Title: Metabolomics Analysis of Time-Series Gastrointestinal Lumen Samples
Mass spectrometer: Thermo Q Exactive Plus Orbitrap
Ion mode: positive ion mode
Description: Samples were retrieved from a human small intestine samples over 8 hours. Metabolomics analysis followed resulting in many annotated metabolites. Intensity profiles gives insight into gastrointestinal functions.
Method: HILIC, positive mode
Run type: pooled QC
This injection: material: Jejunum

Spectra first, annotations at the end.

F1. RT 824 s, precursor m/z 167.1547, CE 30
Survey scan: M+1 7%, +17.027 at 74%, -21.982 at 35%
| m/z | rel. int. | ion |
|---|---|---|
| 88.861 | 1 |  |
| 120.993 | 1 |  |
| 124.113 | 1 | C8H14N+ |
| 125.108 | 16 | C7H13N2+ |
| 126.128 | 1 | C8H16N+ |
| 139.123 | 2 | C8H15N2+ |
| 155.155 | 1 |  |
| 167.155 | 100 | C10H19N2+ (precursor) |
F2. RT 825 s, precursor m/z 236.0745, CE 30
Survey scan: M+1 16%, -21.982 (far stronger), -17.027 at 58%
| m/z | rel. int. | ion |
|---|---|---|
| 87.932 | 4 |  |
| 141.001 | 29 | C6H5O2S+ |
| 219.048 | 100 | C12H11O2S+ |
F3. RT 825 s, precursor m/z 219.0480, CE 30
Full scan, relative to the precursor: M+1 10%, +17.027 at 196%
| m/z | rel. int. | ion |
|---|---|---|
| 53.039 | 13 | C4H5+ |
| 77.039 | 3 |  |
| 82.945 | 7 |  |
| 90.977 | 2 |  |
| 95.049 | 63 | C6H7O+ |
| 105.045 | 21 |  |
| 141.001 | 94 | C6H5O2S+ |
| 200.985 | 2 |  |
| 219.048 | 100 | C12H11O2S+ (precursor) |
F4. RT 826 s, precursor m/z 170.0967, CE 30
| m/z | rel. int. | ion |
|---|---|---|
| 92.050 | 4 | C6H6N+ |
| 93.058 | 2 | C6H7N+• |
| 95.049 | 2 |  |
| 130.919 | 1 |  |
| 141.001 | 2 |  |
| 170.097 | 100 | C12H12N+ (precursor) |
F5. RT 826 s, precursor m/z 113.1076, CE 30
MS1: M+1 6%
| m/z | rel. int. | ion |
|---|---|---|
| 56.050 | 3 |  |
| 58.065 | 11 | C3H8N+ |
| 70.065 | 100 | C4H8N+ |
| 72.081 | 3 |  |
| 79.054 | 3 |  |
| 96.081 | 75 | C6H10N+ |
| 113.108 | 39 | C6H13N2+ (precursor) |
F6. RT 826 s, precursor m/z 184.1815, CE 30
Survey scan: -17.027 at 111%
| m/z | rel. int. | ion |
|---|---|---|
| 70.052 | 2 |  |
| 72.081 | 58 | C4H10N+ |
| 96.081 | 3 |  |
| 98.097 | 4 |  |
| 113.108 | 100 | C6H13N2+ |
| 139.123 | 4 |  |
| 184.184 | 5 |  |
F7. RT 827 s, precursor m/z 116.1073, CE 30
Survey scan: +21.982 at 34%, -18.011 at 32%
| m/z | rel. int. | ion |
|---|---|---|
| 72.081 | 100 | C4H10N+ |
| 74.097 | 46 | C4H12N+ |
| 98.097 | 50 | C6H12N+ |
| 116.108 | 25 | C6H14NO+ (precursor) |
F8. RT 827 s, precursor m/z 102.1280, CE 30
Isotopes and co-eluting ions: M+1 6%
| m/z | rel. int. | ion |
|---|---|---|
| 56.080 | 1 |  |
| 58.066 | 7 | C3H8N+ |
| 60.081 | 11 | C3H10N+ |
| 72.081 | 3 | C4H10N+ |
| 74.060 | 1 |  |
| 74.097 | 19 | C4H12N+ |
| 102.128 | 100 | C6H16N+ (precursor) |
F9. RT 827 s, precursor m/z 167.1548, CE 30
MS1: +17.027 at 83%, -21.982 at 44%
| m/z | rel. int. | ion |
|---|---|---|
| 106.845 | 1 |  |
| 125.108 | 14 | C7H13N2+ |
| 139.124 | 3 | C8H15N2+ |
| 149.097 | 1 |  |
| 167.155 | 100 | C10H19N2+ (precursor) |
F10. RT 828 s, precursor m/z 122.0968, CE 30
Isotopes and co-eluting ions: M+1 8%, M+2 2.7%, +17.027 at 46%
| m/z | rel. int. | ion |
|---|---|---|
| 79.054 | 1 | C6H7+ |
| 81.070 | 1 | C6H9+ |
| 107.073 | 1 | C7H9N+• |
| 122.097 | 100 | C8H12N+ (precursor) |
F11. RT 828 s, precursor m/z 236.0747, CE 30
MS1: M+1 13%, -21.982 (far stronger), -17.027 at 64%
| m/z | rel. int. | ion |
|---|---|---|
| 50.056 | 5 |  |
| 95.049 | 5 | C6H7O+ |
| 141.001 | 23 | C6H5O2S+ |
| 213.969 | 5 |  |
| 219.048 | 100 | C12H11O2S+ |
F12. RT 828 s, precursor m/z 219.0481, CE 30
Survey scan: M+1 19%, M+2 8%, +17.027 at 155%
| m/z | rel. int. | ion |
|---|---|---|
| 53.039 | 13 | C4H5+ |
| 77.039 | 5 | C6H5+ |
| 95.049 | 67 | C6H7O+ |
| 105.045 | 17 |  |
| 141.001 | 91 | C6H5O2S+ |
| 200.994 | 2 |  |
| 219.048 | 100 | C12H11O2S+ (precursor) |

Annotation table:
F1 (167.1547): The ion is C10H19N2+. Confidence 1.00.
F2 (236.0745): The ion is C12H14NO2S+.
F3 (219.0480): Ion C12H11O2S+, likely [M+H]+ of C12H10O2S; structure open.
Structure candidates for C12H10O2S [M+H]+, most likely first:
  Diphenylsulfone, O=S(=O)(c1ccccc1)c1ccccc1: 47%
  something else: 53%
F4 (170.0967): The ion is C12H12N+.
F5 (113.1076): The ion is C6H13N2+.
F6 (184.1815): The ion is C10H22N3+. Confidence 1.00.
F7 (116.1073): The ion is C6H14NO+. Confidence 1.00.
F8 (102.1280): The ion is C6H16N+. Confidence 1.00.
F9 (167.1548): The ion is C10H19N2+. Confidence 0.99.
F10 (122.0968): The ion is C8H12N+. Confidence 1.00.
F11 (236.0747): Diphenylsulfone, O=S(=O)(c1ccccc1)c1ccccc1; C12H10O2S, [M+NH4]+. No standard was run.
Structure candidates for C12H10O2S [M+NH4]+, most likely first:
  Diphenylsulfone, O=S(=O)(c1ccccc1)c1ccccc1: 95%
  something else: 5%
F12 (219.0481): Ion C12H11O2S+, likely [M+H]+ of C12H10O2S; structure open. Confidence 1.00.
Structure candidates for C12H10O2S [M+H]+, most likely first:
  Diphenylsulfone, O=S(=O)(c1ccccc1)c1ccccc1: 47%
  something else: 53%
